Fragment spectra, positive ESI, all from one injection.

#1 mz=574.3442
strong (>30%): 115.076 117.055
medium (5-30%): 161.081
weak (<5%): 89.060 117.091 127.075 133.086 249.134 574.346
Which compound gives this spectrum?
Ion C25H52NO13+, likely [M+NH4]+ of C25H48O13; structure open. Class: Carboxylic acids and derivatives. (p = 0.97). RT 7.1 min.
Peak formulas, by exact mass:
  m/z 574.346 precursor
  m/z 161.081 C7H13O4+
  m/z 117.055 C5H9O3+
  m/z 115.076 C6H11O2+
Structure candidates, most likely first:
  C=COCCOCCOCCOCCOCCOCCOCCOCCOCCOCCOCC(=O)OC as [M+NH4]+, p=42%
  CCCC(=O)OCCOCCOCCOCCOCCOCCOCCOCCOCCOCC(=O)OC as [M+NH4]+, p=8%
  C=COCCOCCOCCOCCOCCOCCOCCOCCOCCOCCOCCC(=O)O as [M+NH4]+, p=8%
  COC(=O)COCCOCCOCCOCCOCCOCCOCCOCCOCC(=O)OC(C)(C)C as [M+NH4]+, p=4%
  COC(=O)COCCOCCOCCOCCOCCOCCOCCOCCOCCOCCOCCN as [M+H]+, p=4%
  not listed, p=34%

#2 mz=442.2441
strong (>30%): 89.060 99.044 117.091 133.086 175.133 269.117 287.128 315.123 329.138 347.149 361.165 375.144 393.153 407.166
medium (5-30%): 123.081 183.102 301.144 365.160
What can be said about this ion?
Ion C22H36NO8+, likely [M+NH4]+ of C22H32O8; structure open. (p = 0.98). RT 7.1 min.
Peak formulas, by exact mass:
  m/z 365.160 C19H25O7+ (C3H11NO lost)
  m/z 361.165 C20H25O6+ (C2H11NO2 lost)
  m/z 347.149 C19H23O6+ (C3H13NO2 lost)
  m/z 329.138 C19H21O5+
  m/z 183.102 C10H15O3+
  m/z 175.133 C9H19O3+
  m/z 133.086 C6H13O3+
  m/z 123.081 C8H11O+
  m/z 117.091 C6H13O2+
  m/z 99.044 C5H7O2+
  m/z 89.060 C4H9O2+

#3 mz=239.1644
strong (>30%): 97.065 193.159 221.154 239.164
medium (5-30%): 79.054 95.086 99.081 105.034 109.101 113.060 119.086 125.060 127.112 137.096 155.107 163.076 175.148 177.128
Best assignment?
Ion formula C14H23O3+; adduct and structure open. (p = 1.00). RT 7.1 min.
Peak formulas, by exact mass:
  m/z 239.164 precursor
  m/z 221.154 C14H21O2+ (H2O lost)
  m/z 193.159 C13H21O+ (CH2O2 lost)
  m/z 177.128 C12H17O+ (C2H6O2 lost)
  m/z 175.148 C13H19+ (CH2O2 + H2O lost)
  m/z 155.107 C9H15O2+ (C5H8O lost)
  m/z 137.096 C9H13O+
  m/z 127.112 C8H15O+
  m/z 125.060 C7H9O2+
  m/z 119.086 C9H11+
  m/z 113.060 C6H9O2+
  m/z 109.101 C8H13+
  m/z 105.034 C7H5O+
  m/z 99.081 C6H11O+
  m/z 97.065 C6H9O+
  m/z 95.086 C7H11+
  m/z 79.054 C6H7+

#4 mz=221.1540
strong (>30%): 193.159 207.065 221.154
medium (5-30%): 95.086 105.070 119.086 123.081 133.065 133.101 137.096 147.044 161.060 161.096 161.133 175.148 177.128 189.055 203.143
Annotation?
Ion formula C14H21O2+; adduct and structure open. (p = 1.00). RT 7.1 min.
Peak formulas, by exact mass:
  m/z 221.154 precursor
  m/z 203.143 C14H19O+ (H2O lost)
  m/z 193.159 C13H21O+ (CO lost)
  m/z 177.128 C12H17O+ (C2H4O lost)
  m/z 175.148 C13H19+ (CH2O2 lost)
  m/z 161.133 C12H17+ (C2H4O2 lost)
  m/z 161.096 C11H13O+ (C3H8O lost)
  m/z 137.096 C9H13O+ (C5H8O lost)
  m/z 133.101 C10H13+ (C4H8O2 lost)
  m/z 133.065 C9H9O+ (C5H12O lost)
  m/z 123.081 C8H11O+ (C6H10O lost)
  m/z 119.086 C9H11+
  m/z 105.070 C8H9+
  m/z 95.086 C7H11+

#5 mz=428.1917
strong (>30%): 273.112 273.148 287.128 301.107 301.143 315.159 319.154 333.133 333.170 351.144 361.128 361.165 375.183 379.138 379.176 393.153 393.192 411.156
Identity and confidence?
Ion C20H30NO9+, likely [M+NH4]+ of C20H26O9; structure open. (p = 0.96). RT 7.2 min.
Peak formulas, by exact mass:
  m/z 379.138 C19H23O8+ (CH7NO lost)
  m/z 361.128 C19H21O7+ (CH9NO2 lost)
  m/z 351.144 C18H23O7+ (C2H7NO2 lost)
  m/z 333.170 C19H25O5+ (CH5NO4 lost)
  m/z 333.133 C18H21O6+ (C2H9NO3 lost)
  m/z 319.154 C18H23O5+
  m/z 315.159 C19H23O4+
  m/z 301.143 C18H21O4+
  m/z 301.107 C17H17O5+
  m/z 287.128 C17H19O4+
  m/z 273.148 C17H21O3+

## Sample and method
Source given for the study: environmental samples
Mass spectrometer: Q Exactive
Setting: coral reef, Moorea
Material: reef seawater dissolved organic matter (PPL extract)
Extract: solid-phase extraction (PPL)
Data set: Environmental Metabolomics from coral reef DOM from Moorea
